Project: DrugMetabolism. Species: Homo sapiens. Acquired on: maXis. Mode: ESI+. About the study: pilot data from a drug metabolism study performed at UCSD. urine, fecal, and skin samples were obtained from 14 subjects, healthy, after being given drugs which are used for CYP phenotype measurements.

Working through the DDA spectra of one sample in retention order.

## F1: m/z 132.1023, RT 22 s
TALL [over 40%]: [86.097 [C5H12N+]	132.102 [C6H14NO2+ (precursor)]]
SHORT [up to 10%]: [86.060	87.101	102.055]
Likely formula C6H13NO2 ([M+H]+, ion C6H14NO2+). Likely class: Carboxylic acids and derivatives.
Ranked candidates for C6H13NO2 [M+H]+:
- Leucine, CC(C)CC(N)C(=O)O (25%)
- Isoleucine, CCC(C)C(N)C(=O)O (6%)
- not listed (69%)

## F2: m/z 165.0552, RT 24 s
TALL [over 40%]: [123.044 [C7H7O2+]]
MEDIUM [10 to 40%]: [147.044 [C9H7O2+]	165.056 [C9H9O3+ (precursor)]]
SHORT [up to 10%]: [103.048	120.047	125.992	137.059 [C8H9O2+]]
Best ion formula, uncertain: C9H9O3+.

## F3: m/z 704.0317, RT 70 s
TALL [over 40%]: [644.011 [C17H18F3NO20P+]]
MEDIUM [10 to 40%]: [203.019	645.013]
SHORT [up to 10%]: [132.988	334.891	429.782	453.812	494.785	530.909	608.883	644.797	645.135	646.015	648.128]
The ion is best explained as C19H22F3NO22P+.

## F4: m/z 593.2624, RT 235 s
TALL [over 40%]: [308.127]
MEDIUM [10 to 40%]: [309.131	326.141 [C19H20NO4+]]
SHORT [up to 10%]: [203.794	246.141	268.876	296.942	300.857	305.149	306.168	312.143	327.143	348.112	381.889	392.908	477.692	483.054	553.245]
Ion formula C34H38N2NaO6+; adduct and structure open.
